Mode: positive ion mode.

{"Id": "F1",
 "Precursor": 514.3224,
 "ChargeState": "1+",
 "peakList": {"81.070": [12, "C6H9+"],"87.044": [12, "C4H7O2+"],"89.060": [72, "C4H9O2+"],"99.044": [100, "C5H7O2+"],"99.081": [24, "C6H11O+"],"117.055": [4, "C5H9O3+"],"131.071": 3,"133.086": [60, "C6H13O3+"],"143.107": [8, "C8H15O2+"],"151.097": 3,"177.113": [10, "C8H17O4+"],"195.123": [5, "C8H19O5+"],"215.128": [4, "C11H19O4+"],"231.159": [5, "C12H23O4+"],"259.155": 4,"303.181": 12,"347.207": 7,"497.296": [12, "C23H45O11+"]}}
-> Likely formula C23H44O11 ([M+NH4]+, ion C23H48NO11+). (p = 0.96). Observed at 396 s.

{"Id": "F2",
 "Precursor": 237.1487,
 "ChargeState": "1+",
 "peakList": {"93.070": [4, "C7H9+"],"99.044": [4, "C5H7O2+"],"107.086": [4, "C8H11+"],"109.065": [7, "C7H9O+"],"119.086": [4, "C9H11+"],"121.065": [5, "C8H9O+"],"131.086": [5, "C10H11+"],"133.101": [4, "C10H13+"],"135.080": [6, "C9H11O+"],"137.060": [5, "C8H9O2+"],"159.117": [24, "C12H15+"],"163.075": [8, "C10H11O2+"],"173.133": [4, "C13H17+"],"177.091": [5, "C11H13O2+"],"177.127": [8, "C12H17O+"],"181.086": [12, "C10H13O3+"],"219.138": [11, "C14H19O2+"],"237.149": [100, "C14H21O3+ (precursor)"]}}
-> Likely formula C14H20O3 ([M+H]+, ion C14H21O3+). (p = 0.90). Observed at 402 s.

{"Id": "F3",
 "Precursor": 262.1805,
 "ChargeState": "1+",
 "peakList": {"90.091": [21, "C4H12NO+"],"91.054": [4, "C7H7+"],"99.044": [5, "C5H7O2+"],"129.070": [5, "C10H9+"],"131.086": [100, "C10H11+"],"141.070": 3,"143.086": [12, "C11H11+"],"149.096": [6, "C10H13O+"],"157.101": [4, "C12H13+"],"167.086": [15, "C13H11+"],"185.096": [30, "C13H13O+"],"188.107": [6, "C12H14NO+"],"199.112": [6, "C14H15O+"],"202.122": [4, "C13H16NO+"],"217.123": [26, "C14H17O2+"],"227.108": 9,"244.133": 4,"262.181": [58, "C16H24NO2+ (precursor)"]}}
-> The ion is C16H24NO2+. (p = 0.97). Observed at 386 s.

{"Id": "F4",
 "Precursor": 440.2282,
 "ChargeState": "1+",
 "peakList": {"99.044": [91, "C5H7O2+"],"299.128": 37,"299.165": [39, "C19H23O3+"],"313.144": [36, "C19H21O4+"],"327.160": [40, "C20H23O4+"],"341.175": [46, "C21H25O4+"],"345.134": [50, "C19H21O6+"],"345.171": [40, "C20H25O5+"],"359.149": [63, "C20H23O6+"],"359.187": [66, "C21H27O5+"],"369.170": [40, "C22H25O5+"],"377.160": [63, "C20H25O7+"],"387.143": 43,"387.181": [88, "C22H27O6+"],"405.154": 99,"405.192": [100, "C22H29O7+"],"423.156": 63,"423.206": 42}}
-> Likely formula C22H30O8 ([M+NH4]+, ion C22H34NO8+). (p = 0.94). Observed at 386 s.

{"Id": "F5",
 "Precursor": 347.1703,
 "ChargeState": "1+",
 "peakList": {"83.049": [10, "C5H7O+"],"101.060": [40, "C5H9O2+"],"107.086": 3,"111.044": [66, "C6H7O2+"],"119.086": 3,"129.055": [80, "C6H9O3+"],"133.101": 2,"147.065": [57, "C6H11O4+"],"157.101": 2,"171.117": 2,"183.102": [18, "C10H15O3+"],"201.112": [100, "C10H17O4+"],"227.107": 2,"283.169": 3,"301.144": 3,"301.180": 2,"311.163": 3,"329.177": 5}}
-> Likely formula C16H26O8 ([M+H]+, ion C16H27O8+). (p = 0.91). Observed at 401 s.
Possible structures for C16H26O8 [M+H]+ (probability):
  6-[4-(5-carboxypentanoyloxy)butoxy]-6-oxohexanoic acid, O=C(O)CCCCC(=O)OCCCCOC(=O)CCCCC(=O)O: 0.42
  6-[3-(5-carboxypentanoyloxy)butoxy]-6-oxohexanoic acid, CC(CCOC(=O)CCCCC(=O)O)OC(=O)CCCCC(=O)O: 0.15
  CC(COC(=O)CCCCC(=O)O)COC(=O)CCCCC(=O)O: 0.05
  other: 0.38

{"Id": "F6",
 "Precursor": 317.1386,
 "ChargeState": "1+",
 "peakList": {"159.081": [5, "C11H11O+"],"193.101": [11, "C15H13+"],"207.118": [7, "C16H15+"],"209.096": [9, "C15H13O+"],"211.112": [5, "C15H15O+"],"221.097": [13, "C16H13O+"],"225.092": [5, "C15H13O2+"],"235.112": [16, "C17H15O+"],"237.091": [100, "C16H13O2+"],"239.107": [6, "C16H15O2+"],"243.113": 6,"245.096": [5, "C18H13O+"],"253.123": [24, "C17H17O2+"],"263.107": [36, "C18H15O2+"],"281.118": [76, "C18H17O3+"],"285.124": 13,"299.128": [31, "C18H19O4+"],"317.143": 5}}
-> The ion is C18H21O5+. (p = 1.00). Observed at 383 s.

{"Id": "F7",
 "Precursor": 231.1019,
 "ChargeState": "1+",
 "peakList": {"121.101": 2,"128.047": 2,"128.062": 2,"129.070": [12, "C10H9+"],"139.075": 1,"141.070": [30, "C11H9+"],"143.086": [49, "C11H11+"],"149.096": 1,"157.065": 1,"157.101": [16, "C12H13+"],"167.086": [63, "C13H11+"],"167.108": 2,"169.101": 2,"185.096": [57, "C13H13O+"],"203.107": [6, "C13H15O2+"],"213.091": [3, "C14H13O2+"],"231.102": [100, "C14H15O3+ (precursor)"]}}
-> The ion is C14H15O3+. (p = 1.00). Observed at 391 s.

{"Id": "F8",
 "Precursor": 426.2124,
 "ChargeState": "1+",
 "peakList": {"267.138": [20, "C18H19O2+"],"285.149": [24, "C18H21O3+"],"299.164": [24, "C19H23O3+"],"313.144": [36, "C19H21O4+"],"327.159": [33, "C20H23O4+"],"331.154": [37, "C19H23O5+"],"341.138": [20, "C20H21O5+"],"345.170": [57, "C20H25O5+"],"355.154": [21, "C21H23O5+"],"359.150": [31, "C20H23O6+"],"363.143": [20, "C19H23O7+"],"363.181": [34, "C20H27O6+"],"373.165": [56, "C21H25O6+"],"377.160": [30, "C20H25O7+"],"391.137": 21,"391.176": [100, "C21H27O7+"],"408.232": 53,"409.187": [53, "C21H29O8+"]}}
-> Likely formula C21H28O8 ([M+NH4]+, ion C21H32NO8+). (p = 0.99). Observed at 398 s.

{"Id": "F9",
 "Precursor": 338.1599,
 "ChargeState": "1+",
 "peakList": {"179.085": [4, "C14H11+"],"193.101": 4,"195.081": [4, "C14H11O+"],"211.112": 4,"221.096": [15, "C16H13O+"],"223.076": [61, "C15H11O2+"],"225.091": [6, "C15H13O2+"],"239.107": [18, "C16H15O2+"],"249.091": [25, "C17H13O2+"],"257.154": 6,"267.102": [100, "C17H15O3+"],"275.128": 4,"285.112": [56, "C17H17O4+"],"303.123": [12, "C17H19O5+"],"303.159": 10,"321.133": [7, "C17H21O6+"],"321.170": 9,"338.164": [5, "C17H24NO6+ (precursor)"]}}
-> The ion is C17H24NO6+. (p = 1.00). Observed at 381 s.

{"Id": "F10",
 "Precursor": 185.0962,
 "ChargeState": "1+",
 "peakList": {"84.960": 4,"93.070": 2,"107.086": 4,"115.054": [3, "C9H7+"],"121.101": 2,"125.096": 3,"128.062": [5, "C10H8+•"],"129.070": [27, "C10H9+"],"139.041": 3,"141.070": [29, "C11H9+"],"142.078": 4,"143.049": 2,"143.086": [48, "C11H11+"],"157.065": [5, "C11H9O+"],"157.101": [36, "C12H13+"],"167.086": [17, "C13H11+"],"167.106": 2,"185.096": [100, "C13H13O+ (precursor)"]}}
-> The ion is C13H13O+. (p = 1.00) Co-elutes with F7, which gives this ion as a fragment: possibly formed in the source. Observed at 392 s.

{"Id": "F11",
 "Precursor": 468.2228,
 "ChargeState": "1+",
 "peakList": {"99.044": [32, "C5H7O2+"],"107.086": [27, "C8H11+"],"135.080": [30, "C9H11O+"],"309.150": [28, "C20H21O3+"],"313.145": 29,"327.160": [30, "C20H23O4+"],"341.177": 25,"355.156": 35,"369.171": [35, "C22H25O5+"],"373.166": 39,"387.181": [55, "C22H27O6+"],"401.162": 30,"405.196": 39,"415.171": 55,"415.217": 27,"419.176": 26,"433.187": [100, "C23H29O8+"],"451.202": 40}}
-> Likely formula C23H30O9 ([M+NH4]+, ion C23H34NO9+). (p = 0.96). Observed at 397 s.

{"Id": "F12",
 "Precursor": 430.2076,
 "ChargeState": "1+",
 "peakList": {"257.117": 36,"271.133": [44, "C17H19O3+"],"275.128": 36,"289.144": [39, "C17H21O4+"],"299.128": [34, "C18H19O4+"],"303.123": [35, "C17H19O5+"],"317.139": [56, "C18H21O5+"],"331.154": [45, "C19H23O5+"],"335.149": [62, "C18H23O6+"],"345.133": [34, "C19H21O6+"],"349.165": [67, "C19H25O6+"],"353.160": [36, "C18H25O7+"],"363.145": [60, "C19H23O7+"],"367.176": [43, "C19H27O7+"],"377.159": [73, "C20H25O7+"],"377.198": 38,"381.155": [45, "C19H25O8+"],"395.170": [100, "C20H27O8+"]}}
-> Likely formula C20H28O9 ([M+NH4]+, ion C20H32NO9+). (p = 0.98). Observed at 382 s.

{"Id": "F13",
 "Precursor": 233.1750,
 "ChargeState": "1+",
 "peakList": {"81.070": [31, "C6H9+"],"83.049": [15, "C5H7O+"],"97.065": [23, "C6H9O+"],"99.081": [20, "C6H11O+"],"101.060": [9, "C5H9O2+"],"111.044": [69, "C6H7O2+"],"115.075": [100, "C6H11O2+"],"129.055": 33,"143.070": 65,"145.101": [12, "C11H13+"],"157.123": [24, "C9H17O2+"],"159.117": 11,"161.081": [63, "C7H13O4+"],"173.096": 17,"173.132": 10,"187.112": 12,"215.107": 11,"216.045": 13}}
-> The ion is C12H25O4+. (p = 0.97). Observed at 388 s.

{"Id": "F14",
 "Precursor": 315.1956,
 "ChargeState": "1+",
 "peakList": {"93.070": [22, "C7H9+"],"95.086": [18, "C7H11+"],"105.070": [16, "C8H9+"],"107.086": [26, "C8H11+"],"121.101": [53, "C9H13+"],"123.081": [15, "C8H11O+"],"145.101": [19, "C11H13+"],"147.081": [18, "C10H11O+"],"161.096": [32, "C11H13O+"],"175.112": [23, "C12H15O+"],"195.117": [22, "C15H15+"],"209.133": [22, "C16H17+"],"213.127": [17, "C15H17O+"],"241.195": [22, "C18H25+"],"251.180": [96, "C19H23+"],"269.190": [93, "C19H25O+"],"297.185": [36, "C20H25O2+"],"315.196": [100, "C20H27O3+ (precursor)"]}}
-> The ion is C20H27O3+. (p = 1.00). Observed at 387 s.

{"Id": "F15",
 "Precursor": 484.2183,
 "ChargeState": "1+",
 "peakList": {"89.060": [58, "C4H9O2+"],"93.070": [36, "C7H9+"],"99.044": [100, "C5H7O2+"],"103.039": [45, "C4H7O3+"],"325.144": [42, "C20H21O4+"],"343.154": [39, "C20H23O5+"],"371.147": 50,"385.165": [56, "C22H25O6+"],"389.158": 52,"403.174": [56, "C22H27O7+"],"413.201": 38,"417.151": 52,"421.190": 39,"431.169": 56,"431.218": 52,"435.167": [36, "C22H27O9+"],"449.175": 89,"467.191": [36, "C23H31O10+"]}}
-> Likely formula C23H30O10 ([M+NH4]+, ion C23H34NO10+). (p = 0.95). Observed at 396 s.

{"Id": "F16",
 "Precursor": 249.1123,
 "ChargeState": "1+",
 "peakList": {"75.044": 2,"129.070": [100, "C10H9+"],"147.081": 2,"157.101": [40, "C12H13+"],"175.075": [7, "C11H11O2+"],"185.096": [14, "C13H13O+"],"203.107": [20, "C13H15O2+"],"231.102": 2}}
-> The ion is C14H17O4+. (p = 1.00). Observed at 382 s.

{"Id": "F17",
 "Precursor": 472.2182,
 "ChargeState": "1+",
 "peakList": {"89.060": [48, "C4H9O2+"],"99.044": [45, "C5H7O2+"],"107.086": [30, "C8H11+"],"133.086": [46, "C6H13O3+"],"299.128": 35,"313.144": [35, "C19H21O4+"],"317.139": 30,"341.139": [34, "C20H21O5+"],"345.171": [31, "C20H25O5+"],"359.149": [50, "C20H23O6+"],"373.165": [40, "C21H25O6+"],"377.161": [48, "C20H25O7+"],"391.176": [56, "C21H27O7+"],"395.173": 30,"405.156": [43, "C21H25O8+"],"419.166": 65,"423.168": 38,"437.182": [100, "C22H29O9+"]}}
-> Likely formula C22H30O10 ([M+NH4]+, ion C22H34NO10+). (p = 0.97). Observed at 385 s.

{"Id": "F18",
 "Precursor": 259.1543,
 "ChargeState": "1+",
 "peakList": {"79.054": [10, "C6H7+"],"81.070": [8, "C6H9+"],"83.086": [16, "C6H11+"],"93.070": [12, "C7H9+"],"97.101": [72, "C7H13+"],"107.086": [31, "C8H11+"],"109.101": [6, "C8H13+"],"111.081": [7, "C7H11O+"],"121.065": [6, "C8H9O+"],"125.096": [100, "C8H13O+"],"135.081": [19, "C9H11O+"],"153.091": [19, "C9H13O2+"],"157.101": [8, "C12H13+"],"157.122": [5, "C9H17O2+"],"171.102": [19, "C9H15O3+"],"189.112": [35, "C9H17O4+"],"203.128": [38, "C10H19O4+"],"259.154": [37, "C13H23O5+ (precursor)"]}}
-> The ion is C13H23O5+. (p = 1.00). Observed at 393 s.

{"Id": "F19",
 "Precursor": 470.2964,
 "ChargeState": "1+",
 "peakList": {"81.070": [25, "C6H9+"],"87.044": [24, "C4H7O2+"],"89.060": [100, "C4H9O2+"],"99.044": [99, "C5H7O2+"],"99.081": [35, "C6H11O+"],"133.086": [99, "C6H13O3+"],"143.107": [19, "C8H15O2+"],"215.128": [16, "C11H19O4+"],"231.160": [11, "C12H23O4+"],"259.155": 15,"303.181": 39,"357.133": 10,"375.144": 11,"389.159": 11,"417.199": 14,"435.155": 19,"435.206": 11,"453.268": [15, "C21H41O10+"]}}
-> Likely formula C21H40O10 ([M+NH4]+, ion C21H44NO10+). (p = 0.90). Observed at 388 s.

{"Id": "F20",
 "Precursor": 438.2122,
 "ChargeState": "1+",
 "peakList": {"119.086": [19, "C9H11+"],"297.149": [23, "C19H21O3+"],"307.133": [34, "C20H19O3+"],"311.165": [25, "C20H23O3+"],"315.160": [20, "C19H23O4+"],"325.144": [25, "C20H21O4+"],"329.175": [19, "C20H25O4+"],"335.125": 25,"339.159": [32, "C21H23O4+"],"343.154": [32, "C20H23O5+"],"357.170": [49, "C21H25O5+"],"367.153": [23, "C22H23O5+"],"375.181": [40, "C21H27O6+"],"385.164": [53, "C22H25O6+"],"385.203": 25,"389.161": [19, "C21H25O7+"],"403.175": [100, "C22H27O7+"],"421.188": 71}}
-> Likely formula C22H28O8 ([M+NH4]+, ion C22H32NO8+). (p = 0.93). Observed at 396 s.

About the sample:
Source given for the study: environmental samples
Instrument: Q Exactive
Preparation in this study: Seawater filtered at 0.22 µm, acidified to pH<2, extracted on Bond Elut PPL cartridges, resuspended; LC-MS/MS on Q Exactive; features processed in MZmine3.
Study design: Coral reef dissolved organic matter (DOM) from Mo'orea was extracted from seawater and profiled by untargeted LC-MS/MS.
Method: Q Exactive LC-MS/MS, PPL extract
Material: seawater DOM (PPL extract)
Setting: coral reef, Mo'orea
Title: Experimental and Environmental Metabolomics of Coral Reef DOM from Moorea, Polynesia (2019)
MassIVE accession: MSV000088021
